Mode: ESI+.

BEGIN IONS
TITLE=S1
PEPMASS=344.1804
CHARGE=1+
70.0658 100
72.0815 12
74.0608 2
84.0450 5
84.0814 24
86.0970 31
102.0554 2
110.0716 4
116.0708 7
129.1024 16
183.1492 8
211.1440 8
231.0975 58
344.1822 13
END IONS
Ion C15H26N3O6+, likely [M+H]+ of C15H25N3O6; structure open. (p = 0.97). Retention 7.3 min.
Fragment ions: 70.0658: C4H8N+; 72.0815: C4H10N+; 84.0450: C4H6NO+; 84.0814: C5H10N+; 86.0970: C5H12N+; 110.0716: C5H8N3+; 116.0708: C5H10NO2+; 129.1024: C6H13N2O+; 183.1492: C10H19N2O+ loss of C5H7NO5; 211.1440: C11H19N2O2+ loss of C4H7NO4; 231.0975: C9H15N2O5+ loss of C6H11NO; 344.1822: precursor

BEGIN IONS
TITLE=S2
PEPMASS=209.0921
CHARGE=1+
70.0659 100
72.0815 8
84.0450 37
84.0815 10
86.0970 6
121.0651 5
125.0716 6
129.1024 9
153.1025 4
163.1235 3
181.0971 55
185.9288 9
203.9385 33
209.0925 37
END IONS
The ion is C10H13N2O3+. (p = 0.99). Retention 6.9 min.
Fragment ions: 70.0659: C4H8N+ loss of C6H5NO3; 72.0815: C4H10N+ loss of C6H3NO3; 84.0450: C4H6NO+ loss of C6H7NO2; 84.0815: C5H10N+ loss of C5H3NO3; 121.0651: C8H9O+ loss of C2H4N2O2; 125.0716: C6H9N2O+ loss of C4H4O2; 153.1025: C8H13N2O+ loss of C2O2; 181.0971: C9H13N2O2+ loss of CO; 209.0925: precursor
Structure candidates, most likely first: Cyclo(Pro-Glu), O=C(O)CCC1NC(=O)C2CCCN2C1=O as [M+H-H2O]+, p=0.50; 1,7-diazatricyclo[7.3.0.03,7]dodecane-2,6,8-trione, O=C1C2CCC(=O)N2C(=O)C2CCCN12 as [M+H]+, p=0.08; something else, p=0.42

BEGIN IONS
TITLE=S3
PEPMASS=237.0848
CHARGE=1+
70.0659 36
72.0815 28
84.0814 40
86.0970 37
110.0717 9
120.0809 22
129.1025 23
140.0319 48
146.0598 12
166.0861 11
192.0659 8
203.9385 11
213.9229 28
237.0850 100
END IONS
Ion C9H14N2NaO4+, likely [M+Na]+ of C9H14N2O4; structure open. (p = 0.94). Retention 7.1 min.
Fragment ions: 70.0659: C4H8N+ loss of C5H6NNaO4; 72.0815: C4H10N+ loss of C5H4NNaO4; 84.0814: C5H10N+ loss of C4H4NNaO4; 86.0970: C5H12N+ loss of C4H2NNaO4; 120.0809: C8H10N+ loss of CH4NNaO4; 129.1025: C6H13N2O+ loss of C3HNaO3; 140.0319: C4H7NNaO3+ loss of C5H7NO; 146.0598: C9H8NO+ loss of H6NNaO3; 166.0861: C9H12NO2+ loss of H2NNaO2; 237.0850: precursor

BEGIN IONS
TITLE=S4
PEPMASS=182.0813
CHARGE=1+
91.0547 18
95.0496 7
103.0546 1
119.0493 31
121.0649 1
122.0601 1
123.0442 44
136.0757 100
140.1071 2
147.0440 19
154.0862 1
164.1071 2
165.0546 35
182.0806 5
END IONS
The ion is C9H12NO3+. (p = 1.00). Retention 7.5 min.
Fragment ions: 91.0547: C7H7+ loss of C2H5NO3; 95.0496: C6H7O+ loss of C3H5NO2; 119.0493: C8H7O+ loss of CH5NO2; 123.0442: C7H7O2+ loss of C2H5NO; 136.0757: C8H10NO+ loss of CH2O2; 147.0440: C9H7O2+ loss of H2O + NH3; 165.0546: C9H9O3+ loss of NH3; 182.0806: precursor

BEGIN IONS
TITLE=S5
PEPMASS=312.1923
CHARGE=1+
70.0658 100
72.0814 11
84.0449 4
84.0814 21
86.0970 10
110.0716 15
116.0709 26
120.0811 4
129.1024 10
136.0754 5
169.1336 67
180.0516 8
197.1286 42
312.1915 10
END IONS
Ion C15H26N3O4+, likely [M+H]+ of C15H25N3O4; structure open. (p = 0.98). Retention 7.2 min.
Fragment ions: 70.0658: C4H8N+; 72.0814: C4H10N+; 84.0449: C4H6NO+; 84.0814: C5H10N+; 86.0970: C5H12N+; 110.0716: C5H8N3+; 116.0709: C5H10NO2+ loss of C10H16N2O2; 129.1024: C6H13N2O+ loss of C9H13NO3; 136.0754: C8H10NO+ loss of C7H16N2O3; 169.1336: C9H17N2O+ loss of C6H9NO3; 197.1286: C10H17N2O2+ loss of C5H9NO2; 312.1915: precursor
Structure candidates for C15H25N3O4 [M+H]+, most likely first: Pro-Val-Pro, CC(C)C(NC(=O)C1CCCN1)C(=O)N1CCCC1C(=O)O, p=0.30; Val-pro-pro, CC(C)C(N)C(=O)N1CCCC1C(=O)N1CCCC1C(=O)O, p=0.12; something else, p=0.58

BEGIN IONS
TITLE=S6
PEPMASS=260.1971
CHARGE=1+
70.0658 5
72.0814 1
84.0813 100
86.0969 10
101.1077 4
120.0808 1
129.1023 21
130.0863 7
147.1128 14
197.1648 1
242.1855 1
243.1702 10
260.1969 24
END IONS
Neutral formula C12H25N3O3 ([M+H]+); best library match H-Lys-Leu-OH, SMILES CC(C)CC(NC(=O)C(N)CCCCN)C(=O)O. Alternative with the same formula: Lysyl-Isoleucine (CCC(C)C(NC(=O)C(N)CCCCN)C(=O)O). Retention 7.4 min.
Fragment ions: 84.0813: C5H10N+ loss of C7H16N2O3; 86.0969: C5H12N+ loss of C7H14N2O3; 101.1077: C5H13N2+ loss of C7H13NO3; 129.1023: C6H13N2O+ loss of C6H13NO2; 130.0863: C6H12NO2+ loss of C6H14N2O; 147.1128: C6H15N2O2+ loss of C6H11NO; 197.1648: C11H21N2O+ loss of CH5NO2; 243.1702: C12H23N2O3+ loss of NH3; 260.1969: precursor

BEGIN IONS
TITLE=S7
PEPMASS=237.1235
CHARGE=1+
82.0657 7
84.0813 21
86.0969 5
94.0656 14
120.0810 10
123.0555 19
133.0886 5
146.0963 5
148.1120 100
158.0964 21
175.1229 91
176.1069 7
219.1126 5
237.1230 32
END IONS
The ion is C12H17N2O3+. (p = 1.00). Retention 7.4 min.
Fragment ions: 82.0657: C5H8N+ loss of C7H9NO3; 84.0813: C5H10N+ loss of C7H7NO3; 86.0969: C5H12N+ loss of C7H5NO3; 94.0656: C6H8N+ loss of C6H9NO3; 120.0810: C8H10N+ loss of C4H7NO3; 123.0555: C6H7N2O+ loss of C6H10O2; 146.0963: C10H12N+ loss of C2H5NO3; 148.1120: C10H14N+ loss of C2H3NO3; 158.0964: C11H12N+ loss of CH5NO3; 175.1229: C11H15N2+ loss of CH2O3; 176.1069: C11H14NO+ loss of CH3NO2; 219.1126: C12H15N2O2+ loss of H2O; 237.1230: precursor
Structure candidates for C12H18N2O4 [M+H-H2O]+, most likely first: pyrraline, NC(CCCCn1c(C=O)ccc1CO)C(=O)O, p=0.25; something else, p=0.75

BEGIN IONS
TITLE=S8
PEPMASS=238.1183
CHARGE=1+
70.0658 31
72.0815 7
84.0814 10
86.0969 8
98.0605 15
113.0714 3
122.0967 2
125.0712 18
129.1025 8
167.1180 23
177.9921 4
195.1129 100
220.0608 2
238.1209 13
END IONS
The ion is C11H16N3O3+. (p = 0.91). Retention 6.9 min.
Fragment ions: 70.0658: C4H8N+ loss of C7H8N2O3; 72.0815: C4H10N+ loss of C7H6N2O3; 84.0814: C5H10N+ loss of C6H6N2O3; 86.0969: C5H12N+ loss of C6H4N2O3; 98.0605: C5H8NO+ loss of C6H8N2O2; 125.0712: C6H9N2O+ loss of C5H7NO2; 129.1025: C6H13N2O+ loss of C5H3NO2; 167.1180: C9H15N2O+ loss of C2HNO2; 195.1129: C10H15N2O2+ loss of HNCO; 238.1209: precursor

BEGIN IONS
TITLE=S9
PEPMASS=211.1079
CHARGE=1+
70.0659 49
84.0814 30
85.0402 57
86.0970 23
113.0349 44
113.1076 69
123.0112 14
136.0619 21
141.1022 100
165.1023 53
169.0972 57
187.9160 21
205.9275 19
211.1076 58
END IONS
The ion is C10H15N2O3+. Likely class: Carboxylic acids and derivatives. (p = 0.99). Retention 7.2 min.
Fragment ions: 70.0659: C4H8N+ loss of C6H7NO3; 84.0814: C5H10N+ loss of C5H5NO3; 85.0402: C3H5N2O+ loss of C7H10O2; 86.0970: C5H12N+ loss of C5H3NO3; 113.0349: C4H5N2O2+ loss of C6H10O; 113.1076: C6H13N2+ loss of C4H2O3; 141.1022: C7H13N2O+ loss of C3H2O2; 165.1023: C9H13N2O+ loss of CH2O2; 169.0972: C8H13N2O2+ loss of C2H2O; 211.1076: precursor

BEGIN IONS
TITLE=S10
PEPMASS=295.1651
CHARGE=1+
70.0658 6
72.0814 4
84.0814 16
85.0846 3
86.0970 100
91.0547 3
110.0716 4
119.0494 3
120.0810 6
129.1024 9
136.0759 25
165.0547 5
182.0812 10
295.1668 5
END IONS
[M+H]+ of C15H22N2O4: H-Leu-Tyr-OH, CC(C)CC(N)C(=O)NC(Cc1ccc(O)cc1)C(=O)O, or an isomer much like it. (p = 0.96). Retention 7.5 min.
Fragment ions: 70.0658: C4H8N+; 84.0814: C5H10N+; 86.0970: C5H12N+; 120.0810: C8H10N+ loss of C7H13NO4; 129.1024: C6H13N2O+ loss of C9H10O3; 136.0759: C8H10NO+ loss of C7H13NO3; 165.0547: C9H9O3+ loss of C6H14N2O; 182.0812: C9H12NO3+ loss of C6H11NO; 295.1668: precursor
Structure candidates for C15H22N2O4 [M+H]+, most likely first: H-Leu-Tyr-OH, CC(C)CC(N)C(=O)NC(Cc1ccc(O)cc1)C(=O)O, p=0.46; Ile-Tyr, CCC(C)C(N)C(=O)NC(Cc1ccc(O)cc1)C(=O)O, p=0.07; something else, p=0.47

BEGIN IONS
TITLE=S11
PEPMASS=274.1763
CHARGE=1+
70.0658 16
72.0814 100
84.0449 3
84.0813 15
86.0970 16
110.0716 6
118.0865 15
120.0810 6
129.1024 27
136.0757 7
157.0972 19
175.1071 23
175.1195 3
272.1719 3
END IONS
Ion C12H24N3O4+, likely [M+H]+ of C12H23N3O4; structure open. (p = 0.97). Retention 7.4 min.
Fragment ions: 70.0658: C4H8N+; 72.0814: C4H10N+; 84.0813: C5H10N+ loss of C7H14N2O4; 86.0970: C5H12N+ loss of C7H12N2O4; 110.0716: C5H8N3+ loss of C7H16O4; 118.0865: C5H12NO2+ loss of C7H12N2O2; 120.0810: C8H10N+ loss of C4H14N2O4; 129.1024: C6H13N2O+ loss of C6H11NO3; 136.0757: C8H10NO+ loss of C4H14N2O3; 157.0972: C7H13N2O2+ loss of C5H11NO2; 175.1071: C7H15N2O3+ loss of C5H9NO
Structure candidates for C12H23N3O4 [M+H]+, most likely first: Val-Gly-Val, CC(C)C(N)C(=O)NCC(=O)NC(C(=O)O)C(C)C, p=0.39; Gly-Val-Val, CC(C)C(NC(=O)C(NC(=O)CN)C(C)C)C(=O)O, p=0.04; something else, p=0.57

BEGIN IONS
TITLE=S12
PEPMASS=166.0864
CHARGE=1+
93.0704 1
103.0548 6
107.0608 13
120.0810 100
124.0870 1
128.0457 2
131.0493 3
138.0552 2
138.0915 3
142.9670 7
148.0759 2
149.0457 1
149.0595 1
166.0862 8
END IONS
The ion is C9H12NO2+. May be an in-source fragment. (p = 1.00). Retention 7.0 min.
Fragment ions: 103.0548: C8H7+ loss of CH5NO2; 120.0810: C8H10N+ loss of CH2O2; 166.0862: precursor

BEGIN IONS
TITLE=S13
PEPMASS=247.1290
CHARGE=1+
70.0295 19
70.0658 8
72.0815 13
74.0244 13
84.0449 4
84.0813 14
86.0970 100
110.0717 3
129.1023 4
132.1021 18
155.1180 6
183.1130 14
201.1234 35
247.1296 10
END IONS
Ion C10H19N2O5+, likely [M+H]+ of C10H18N2O5; structure open. (p = 0.96). Retention 7.1 min.
Fragment ions: 70.0295: C3H4NO+ loss of C7H15NO4; 70.0658: C4H8N+ loss of C6H11NO5; 72.0815: C4H10N+ loss of C6H9NO5; 74.0244: C2H4NO2+ loss of C8H15NO3; 84.0813: C5H10N+ loss of C5H9NO5; 86.0970: C5H12N+ loss of C5H7NO5; 129.1023: C6H13N2O+ loss of C4H6O4; 132.1021: C6H14NO2+ loss of C4H5NO3; 155.1180: C8H15N2O+ loss of C2H4O4; 183.1130: C9H15N2O2+ loss of CH2O2 + H2O; 201.1234: C9H17N2O3+ loss of CH2O2; 247.1296: precursor
Structure candidates for C10H18N2O5 [M+H]+, most likely first: beta-Aspartylleucine, CC(C)CC(NC(=O)CC(N)C(=O)O)C(=O)O, p=0.33; Asp-Ile, CCC(C)C(NC(=O)C(N)CC(=O)O)C(=O)O, p=0.03; something else, p=0.64

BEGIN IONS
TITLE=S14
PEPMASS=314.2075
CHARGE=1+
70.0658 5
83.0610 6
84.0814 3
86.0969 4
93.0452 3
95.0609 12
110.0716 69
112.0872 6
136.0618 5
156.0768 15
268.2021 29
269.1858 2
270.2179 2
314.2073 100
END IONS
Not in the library, but it fragments like a known compound (CCCCCCCCC(=O)NC(Cc1c[nH]cn1)C(=O)O) offset by +18.0106 = +H2O. 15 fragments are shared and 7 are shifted. That gives C15H28N3O4+. Suggests water added: a hydrated form, or a less dehydrated ion of the same compound. Retention 6.9 min.
Fragment ions: 70.0658: C4H8N+; 83.0610: C4H7N2+; 84.0814: C5H10N+; 86.0969: C5H12N+; 93.0452: C5H5N2+; 95.0609: C5H7N2+; 110.0716: C5H8N3+; 112.0872: C5H10N3+; 156.0768: C6H10N3O2+ loss of C9H18O2; 268.2021: C14H26N3O2+ loss of CH2O2; 269.1858: C14H25N2O3+ loss of CH3NO; 270.2179: C14H28N3O2+ loss of CO2; 314.2073: precursor

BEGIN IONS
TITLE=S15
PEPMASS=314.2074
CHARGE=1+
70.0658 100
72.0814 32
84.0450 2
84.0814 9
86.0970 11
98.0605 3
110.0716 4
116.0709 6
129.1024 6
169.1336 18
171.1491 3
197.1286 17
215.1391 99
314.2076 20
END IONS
Ion C15H28N3O4+, likely [M+H]+ of C15H27N3O4; structure open. Likely class: Carboxylic acids and derivatives. (p = 0.99). Retention 7.5 min.
Fragment ions: 70.0658: C4H8N+; 72.0814: C4H10N+; 84.0814: C5H10N+; 86.0970: C5H12N+; 116.0709: C5H10NO2+ loss of C10H18N2O2; 129.1024: C6H13N2O+ loss of C9H15NO3; 169.1336: C9H17N2O+ loss of C6H11NO3; 197.1286: C10H17N2O2+ loss of C5H11NO2; 215.1391: C10H19N2O3+ loss of C5H9NO; 314.2076: precursor
Structure candidates for C15H27N3O4 [M+H]+, most likely first: Val-Pro-Val, CC(C)C(N)C(=O)N1CCCC1C(=O)NC(C(=O)O)C(C)C, p=0.22; Pro-Val-Val, CC(C)C(NC(=O)C(NC(=O)C1CCCN1)C(C)C)C(=O)O, p=0.08; Val-Val-Pro, CC(C)C(N)C(=O)NC(C(=O)N1CCCC1C(=O)O)C(C)C, p=0.06; something else, p=0.64

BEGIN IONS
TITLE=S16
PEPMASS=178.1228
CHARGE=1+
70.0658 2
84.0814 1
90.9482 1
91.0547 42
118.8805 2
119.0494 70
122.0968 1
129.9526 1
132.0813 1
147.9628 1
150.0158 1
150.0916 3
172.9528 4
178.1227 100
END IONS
The ion is C11H16NO+. (p = 1.00). Retention 7.2 min.
Fragment ions: 91.0547: C7H7+ loss of C4H9NO; 119.0494: C8H7O+ loss of C3H9N; 178.1227: precursor
Structure candidates for C11H16NO [M]+, most likely first: [(E)-2-(4-hydroxyphenyl)ethenyl]-trimethylazanium, C[N+](C)(C)C=Cc1ccc(O)cc1, p=0.12; trimethyl(phenacyl)azanium, C[N+](C)(C)CC(=O)c1ccccc1, p=0.10; trimethyl-(4-methylbenzoyl)azanium, Cc1ccc(C(=O)[N+](C)(C)C)cc1, p=0.06; (2-formylphenyl)methyl-trimethylazanium, C[N+](C)(C)Cc1ccccc1C=O, p=0.05; something else, p=0.67

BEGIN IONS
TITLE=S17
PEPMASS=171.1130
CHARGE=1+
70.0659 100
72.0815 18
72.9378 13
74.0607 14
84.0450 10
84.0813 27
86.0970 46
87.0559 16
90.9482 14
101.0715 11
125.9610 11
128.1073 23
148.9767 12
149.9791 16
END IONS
The ion is C8H15N2O2+. (p = 0.99). Retention 7.3 min.
Fragment ions: 70.0659: C4H8N+ loss of C4H7NO2; 72.0815: C4H10N+ loss of C4H5NO2; 74.0607: C3H8NO+ loss of C5H7NO; 84.0450: C4H6NO+ loss of C4H9NO; 84.0813: C5H10N+ loss of C3H5NO2; 86.0970: C5H12N+ loss of C3H3NO2; 87.0559: C3H7N2O+ loss of C5H8O; 101.0715: C4H9N2O+ loss of C4H6O; 128.1073: C7H14NO+ loss of HNCO

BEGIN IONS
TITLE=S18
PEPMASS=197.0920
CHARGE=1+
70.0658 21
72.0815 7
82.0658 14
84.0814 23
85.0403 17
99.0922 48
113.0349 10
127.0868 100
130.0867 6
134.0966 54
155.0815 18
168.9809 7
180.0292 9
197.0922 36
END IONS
The ion is C9H13N2O3+. (p = 1.00). Retention 7.1 min.
Fragment ions: 70.0658: C4H8N+ loss of C5H5NO3; 72.0815: C4H10N+ loss of C5H3NO3; 82.0658: C5H8N+ loss of C4H5NO3; 84.0814: C5H10N+ loss of C4H3NO3; 85.0403: C3H5N2O+ loss of C6H8O2; 99.0922: C5H11N2+ loss of C4H2O3; 113.0349: C4H5N2O2+ loss of C5H8O; 127.0868: C6H11N2O+ loss of C3H2O2; 130.0867: C6H12NO2+ loss of C3HNO; 155.0815: C7H11N2O2+ loss of C2H2O; 197.0922: precursor

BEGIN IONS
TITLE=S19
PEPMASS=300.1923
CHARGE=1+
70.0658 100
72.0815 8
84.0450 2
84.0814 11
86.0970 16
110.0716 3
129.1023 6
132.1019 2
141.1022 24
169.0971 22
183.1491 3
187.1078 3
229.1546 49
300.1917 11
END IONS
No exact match. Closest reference: diprotin A, CCC(C)C(N)C(=O)N1CCCC1C(=O)NC(C(=O)O)C(C)CC ([M+H]+ 342.2387), shifted by -42.0470 (-C3H6). 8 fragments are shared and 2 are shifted. So [M+H]+ of C14H25N3O4. Retention 7.3 min.
Fragment ions: 70.0658: C4H8N+; 72.0815: C4H10N+; 84.0450: C4H6NO+; 84.0814: C5H10N+; 86.0970: C5H12N+; 129.1023: C6H13N2O+ loss of C8H13NO3; 132.1019: C6H14NO2+ loss of C8H12N2O2; 141.1022: C7H13N2O+ loss of C7H13NO3; 169.0971: C8H13N2O2+ loss of C6H13NO2; 183.1491: C10H19N2O+ loss of C4H7NO3; 187.1078: C8H15N2O3+ loss of C6H11NO; 229.1546: C11H21N2O3+ loss of C3H5NO; 300.1917: precursor

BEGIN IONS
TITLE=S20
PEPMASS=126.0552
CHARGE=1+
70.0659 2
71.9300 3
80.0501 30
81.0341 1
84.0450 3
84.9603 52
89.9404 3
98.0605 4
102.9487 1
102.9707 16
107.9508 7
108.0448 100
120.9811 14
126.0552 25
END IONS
Ion C6H8NO2+, likely [M+H]+ of C6H7NO2; structure open. Likely class: Phenols. (p = 0.94). Retention 7.0 min.
Fragment ions: 80.0501: C5H6N+ loss of CH2O2; 108.0448: C6H6NO+ loss of H2O; 126.0552: precursor
Structure candidates for C6H7NO2 [M+H]+, most likely first: 4-aminobenzene-1,3-diol, Nc1ccc(O)cc1O, p=0.15; 4-Aminocatechol, Nc1ccc(O)c(O)c1, p=0.12; 3-aminobenzene-1,2-diol, Nc1cccc(O)c1O, p=0.07; 2-aminobenzene-1,3-diol, Nc1c(O)cccc1O, p=0.05; aminohydroquinone, Nc1cc(O)ccc1O, p=0.04; something else, p=0.57

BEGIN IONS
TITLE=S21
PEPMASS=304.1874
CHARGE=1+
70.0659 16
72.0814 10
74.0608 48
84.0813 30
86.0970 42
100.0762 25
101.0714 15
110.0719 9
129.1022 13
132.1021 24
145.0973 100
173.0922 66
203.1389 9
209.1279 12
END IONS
Ion C13H26N3O5+, likely [M+H]+ of C13H25N3O5; structure open. (p = 0.97). Retention 6.8 min.
Fragment ions: 70.0659: C4H8N+; 72.0814: C4H10N+; 74.0608: C3H8NO+; 84.0813: C5H10N+; 86.0970: C5H12N+; 100.0762: C5H10NO+; 101.0714: C4H9N2O+; 110.0719: C5H8N3+ loss of C8H18O5; 129.1022: C6H13N2O+ loss of C7H13NO4; 132.1021: C6H14NO2+ loss of C7H12N2O3; 145.0973: C6H13N2O2+ loss of C7H13NO3; 173.0922: C7H13N2O3+ loss of C6H13NO2; 203.1389: C9H19N2O3+ loss of C4H7NO2; 209.1279: C11H17N2O2+ loss of C2H9NO3
Structure candidates for C13H25N3O5 [M+H]+, most likely first: Ala-Thr-Leu, CC(C)CC(NC(=O)C(NC(=O)C(C)N)C(C)O)C(=O)O, p=0.10; Thr-Ala-Leu, CC(C)CC(NC(=O)C(C)NC(=O)C(N)C(C)O)C(=O)O, p=0.06; Ala-Thr-Ile, CCC(C)C(NC(=O)C(NC(=O)C(C)N)C(C)O)C(=O)O, p=0.04; something else, p=0.80

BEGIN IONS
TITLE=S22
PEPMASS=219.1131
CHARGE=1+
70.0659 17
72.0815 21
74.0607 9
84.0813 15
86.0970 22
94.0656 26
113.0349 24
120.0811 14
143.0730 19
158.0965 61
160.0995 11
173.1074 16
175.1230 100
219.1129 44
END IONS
The ion is C12H15N2O2+. (p = 0.99). Retention 7.4 min.
Fragment ions: 70.0659: C4H8N+ loss of C8H7NO2; 72.0815: C4H10N+ loss of C8H5NO2; 74.0607: C3H8NO+ loss of C9H7NO; 84.0813: C5H10N+ loss of C7H5NO2; 94.0656: C6H8N+ loss of C6H7NO2; 113.0349: C4H5N2O2+ loss of C8H10; 120.0811: C8H10N+ loss of C4H5NO2; 143.0730: C10H9N+•; 158.0965: C11H12N+ loss of CH3NO2; 173.1074: C11H13N2+ loss of CH2O2; 175.1230: C11H15N2+ loss of CO2; 219.1129: precursor

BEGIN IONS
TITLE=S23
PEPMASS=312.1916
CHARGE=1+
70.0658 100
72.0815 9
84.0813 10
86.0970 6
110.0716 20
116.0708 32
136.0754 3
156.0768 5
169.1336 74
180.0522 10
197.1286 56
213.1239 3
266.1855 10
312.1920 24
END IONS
Ion C15H26N3O4+, likely [M+H]+ of C15H25N3O4; structure open. (p = 0.98). Retention 6.8 min.
Fragment ions: 70.0658: C4H8N+; 72.0815: C4H10N+; 84.0813: C5H10N+; 86.0970: C5H12N+; 110.0716: C5H8N3+; 116.0708: C5H10NO2+ loss of C10H16N2O2; 156.0768: C6H10N3O2+ loss of C9H16O2; 169.1336: C9H17N2O+ loss of C6H9NO3; 197.1286: C10H17N2O2+ loss of C5H9NO2; 312.1920: precursor
Structure candidates for C15H25N3O4 [M+H]+, most likely first: Pro-Val-Pro, CC(C)C(NC(=O)C1CCCN1)C(=O)N1CCCC1C(=O)O, p=0.30; Val-pro-pro, CC(C)C(N)C(=O)N1CCCC1C(=O)N1CCCC1C(=O)O, p=0.12; something else, p=0.58

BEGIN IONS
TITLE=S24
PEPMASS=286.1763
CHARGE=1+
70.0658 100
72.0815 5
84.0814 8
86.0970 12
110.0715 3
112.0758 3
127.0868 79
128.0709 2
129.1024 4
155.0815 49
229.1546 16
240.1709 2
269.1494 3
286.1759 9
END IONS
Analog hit: diprotin A | CCC(C)C(N)C(=O)N1CCCC1C(=O)NC(C(=O)O)C(C)CC | [M+H]+ | delta -56.0626 | -C4H8. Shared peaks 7, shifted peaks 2. Ion C13H24N3O4+, neutral C13H23N3O4. The formula is firmer than the structure. Retention 7.1 min.
Fragment ions: 70.0658: C4H8N+; 72.0815: C4H10N+; 84.0814: C5H10N+; 86.0970: C5H12N+; 127.0868: C6H11N2O+ loss of C7H13NO3; 129.1024: C6H13N2O+ loss of C7H11NO3; 155.0815: C7H11N2O2+ loss of C6H13NO2; 229.1546: C11H21N2O3+ loss of C2H3NO; 286.1759: precursor

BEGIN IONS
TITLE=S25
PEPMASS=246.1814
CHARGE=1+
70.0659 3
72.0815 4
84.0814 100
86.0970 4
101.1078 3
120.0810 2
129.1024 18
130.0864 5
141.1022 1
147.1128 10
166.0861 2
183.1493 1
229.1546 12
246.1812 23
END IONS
Ion C11H24N3O3+, likely [M+H]+ of C11H23N3O3; structure open. Likely class: Carboxylic acids and derivatives. (p = 0.98). Retention 7.4 min.
Fragment ions: 72.0815: C4H10N+ loss of C7H14N2O3; 84.0814: C5H10N+ loss of C6H14N2O3; 129.1024: C6H13N2O+ loss of C5H11NO2; 130.0864: C6H12NO2+ loss of C5H12N2O; 147.1128: C6H15N2O2+ loss of C5H9NO; 229.1546: C11H21N2O3+ loss of NH3; 246.1812: precursor
Structure candidates for C11H23N3O3 [M+H]+, most likely first: Lysylvaline, CC(C)C(NC(=O)C(N)CCCCN)C(=O)O, p=0.30; Valyllysine, CC(C)C(N)C(=O)NC(CCCCN)C(=O)O, p=0.05; something else, p=0.65

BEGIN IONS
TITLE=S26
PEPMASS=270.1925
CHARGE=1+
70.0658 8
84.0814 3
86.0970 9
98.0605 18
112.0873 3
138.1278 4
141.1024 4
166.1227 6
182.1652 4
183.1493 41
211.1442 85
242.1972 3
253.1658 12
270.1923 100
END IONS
Ion C12H24N5O2+, likely [M+H]+ of C12H23N5O2; structure open. (p = 0.99). Retention 7.1 min.
Fragment ions: 70.0658: C4H8N+; 86.0970: C5H12N+ loss of C7H12N4O2; 98.0605: C5H8NO+ loss of C7H16N4O; 138.1278: C9H16N+ loss of C3H8N4O2; 141.1024: C7H13N2O+ loss of C5H11N3O; 166.1227: C10H16NO+ loss of C2H8N4O; 182.1652: C10H20N3+ loss of C2H4N2O2; 183.1493: C10H19N2O+ loss of C2H5N3O; 211.1442: C11H19N2O2+ loss of CH5N3; 253.1658: C12H21N4O2+ loss of NH3; 270.1923: precursor
Structure candidates for C12H23N5O2 [M+H]+, most likely first: cyclo(L-Leu-Arg), CC(C)CC1NC(=O)C(CCCNC(=N)N)NC1=O, p=0.44; CCC(C)C1NC(=O)C(CCCNC(=N)N)NC1=O (in silico), p=0.07; something else, p=0.49

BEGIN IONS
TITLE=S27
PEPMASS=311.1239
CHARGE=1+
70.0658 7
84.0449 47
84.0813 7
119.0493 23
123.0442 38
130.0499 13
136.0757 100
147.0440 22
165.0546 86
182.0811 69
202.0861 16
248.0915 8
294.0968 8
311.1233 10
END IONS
Neutral formula C14H18N2O6 ([M+H]+); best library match Glutamyltyrosine, SMILES NC(CCC(=O)NC(Cc1ccc(O)cc1)C(=O)O)C(=O)O. Retention 7.4 min.
Fragment ions: 84.0449: C4H6NO+; 119.0493: C8H7O+ loss of C6H12N2O5; 123.0442: C7H7O2+ loss of C7H12N2O4; 130.0499: C5H8NO3+ from *C(=O)CCC(N)C(=O)O; 136.0757: C8H10NO+ tyrosine immonium; 147.0440: C9H7O2+ loss of C5H12N2O4; 165.0546: C9H9O3+ from *C(Cc1ccc(O)cc1)C(=O)O; 182.0811: C9H12NO3+ from *NC(Cc1ccc(O)cc1)C(=O)O; 202.0861: C12H12NO2+ loss of C2H7NO4; 248.0915: C13H14NO4+ loss of CH5NO2; 294.0968: C14H16NO6+ loss of NH3; 311.1233: precursor

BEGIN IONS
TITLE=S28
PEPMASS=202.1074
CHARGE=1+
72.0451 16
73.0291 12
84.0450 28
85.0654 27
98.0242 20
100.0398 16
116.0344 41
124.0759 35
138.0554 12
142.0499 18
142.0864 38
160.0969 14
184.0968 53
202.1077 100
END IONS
The ion is C9H16NO4+. (p = 1.00). Retention 6.8 min.
Fragment ions: 72.0451: C3H6NO+ loss of C6H10O3; 73.0291: C3H5O2+ loss of C6H11NO2; 84.0450: C4H6NO+ loss of C5H10O3; 85.0654: C5H9O+ loss of C4H7NO3; 98.0242: C4H4NO2+ loss of C5H12O2; 100.0398: C4H6NO2+ loss of C5H10O2; 116.0344: C4H6NO3+ loss of C5H10O; 124.0759: C7H10NO+ loss of C2H6O3; 138.0554: C7H8NO2+ loss of C2H8O2; 142.0499: C6H8NO3+ loss of C3H8O; 142.0864: C7H12NO2+ loss of C2H4O2; 160.0969: C7H14NO3+ loss of C2H2O; 184.0968: C9H14NO3+ loss of H2O; 202.1077: precursor

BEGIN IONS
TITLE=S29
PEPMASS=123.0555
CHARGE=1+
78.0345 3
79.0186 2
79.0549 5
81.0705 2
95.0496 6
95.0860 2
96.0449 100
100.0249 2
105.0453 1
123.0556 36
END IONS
The ion is C6H7N2O+. (p = 1.00). Retention 7.0 min.
Fragment ions: 96.0449: C5H6NO+ loss of HCN; 123.0556: precursor

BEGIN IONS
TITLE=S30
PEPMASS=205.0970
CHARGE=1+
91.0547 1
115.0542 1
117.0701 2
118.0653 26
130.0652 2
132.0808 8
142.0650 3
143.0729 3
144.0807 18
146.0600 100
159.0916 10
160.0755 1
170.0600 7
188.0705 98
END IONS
Tryptophan, C11H12N2O2, [M+H]+, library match (level 2). SMILES NC(Cc1c[nH]c2ccccc12)C(=O)O Alternative with the same formula: O=C(O)CNCc1c[nH]c2ccccc12. Retention 7.6 min.
Fragment ions: 91.0547: C7H7+ loss of C4H6N2O2; 115.0542: C9H7+ loss of C2H6N2O2; 117.0701: C9H9+ loss of C2H4N2O2; 118.0653: C8H8N+ loss of C3H5NO2; 130.0652: C9H8N+ loss of C2H5NO2; 132.0808: C9H10N+ loss of C2H3NO2; 142.0650: C10H8N+ loss of CH5NO2; 144.0807: C10H10N+ loss of CH3NO2; 146.0600: C9H8NO+ loss of C2H5NO; 159.0916: C10H11N2+ loss of CH2O2; 160.0755: C10H10NO+ loss of CH3NO; 170.0600: C11H8NO+ loss of H2O + NH3; 188.0705: C11H10NO2+ loss of NH3

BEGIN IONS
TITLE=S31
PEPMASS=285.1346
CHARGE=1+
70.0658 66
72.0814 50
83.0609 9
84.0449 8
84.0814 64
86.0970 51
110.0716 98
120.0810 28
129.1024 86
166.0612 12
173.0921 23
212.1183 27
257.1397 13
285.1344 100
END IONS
Level 4: C15H16N4O2 | [M+H]+. Retention 7.3 min.
Fragment ions: 70.0658: C4H8N+; 72.0814: C4H10N+; 83.0609: C4H7N2+; 84.0449: C4H6NO+; 84.0814: C5H10N+; 86.0970: C5H12N+ loss of C10H5N3O2; 110.0716: C5H8N3+ loss of C10H9NO2; 120.0810: C8H10N+ loss of C7H7N3O2; 166.0612: C7H8N3O2+ loss of C8H9N; 212.1183: C13H14N3+ loss of C2H3NO2; 257.1397: C14H17N4O+ loss of CO; 285.1344: precursor

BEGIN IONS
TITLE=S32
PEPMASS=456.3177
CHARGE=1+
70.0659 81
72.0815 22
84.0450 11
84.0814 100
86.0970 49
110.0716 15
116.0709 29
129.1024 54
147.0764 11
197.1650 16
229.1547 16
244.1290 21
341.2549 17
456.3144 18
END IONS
Ion C22H42N5O5+, likely [M+H]+ of C22H41N5O5; structure open. (p = 0.96). Retention 7.5 min.
Fragment ions: 70.0659: C4H8N+; 72.0815: C4H10N+; 84.0450: C4H6NO+; 84.0814: C5H10N+; 86.0970: C5H12N+; 110.0716: C5H8N3+; 116.0709: C5H10NO2+; 129.1024: C6H13N2O+; 147.0764: C5H11N2O3+; 197.1650: C11H21N2O+; 229.1547: C11H21N2O3+; 244.1290: C10H18N3O4+; 341.2549: C17H33N4O3+ loss of C5H9NO2; 456.3144: precursor
Structure candidates for C22H41N5O5 [M+H]+, most likely first: CC(C)CC(NC(=O)C(NC(=O)C(N)CCCCN)C(C)C)C(=O)N1CCCC1C(=O)O (in silico), p=0.07; CCC(C)C(NC(=O)C(NC(=O)C(N)CCCCN)C(C)C)C(=O)N1CCCC1C(=O)O (in silico), p=0.06; something else, p=0.87

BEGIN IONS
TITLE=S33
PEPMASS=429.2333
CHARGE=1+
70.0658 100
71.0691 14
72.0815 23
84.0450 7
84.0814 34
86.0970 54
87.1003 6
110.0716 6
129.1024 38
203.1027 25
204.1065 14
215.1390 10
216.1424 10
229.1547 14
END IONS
Ion C19H33N4O7+, likely [M+H]+ of C19H32N4O7; structure open. (p = 0.95). Retention 7.6 min.
Fragment ions: 70.0658: C4H8N+; 72.0815: C4H10N+; 84.0450: C4H6NO+; 84.0814: C5H10N+; 86.0970: C5H12N+; 110.0716: C5H8N3+; 129.1024: C6H13N2O+; 203.1027: C8H15N2O4+; 215.1390: C10H19N2O3+; 229.1547: C11H21N2O3+

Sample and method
Run type: blank
Title: Streptomyces clavuligerus Lab
Keywords: Specialized metabolites
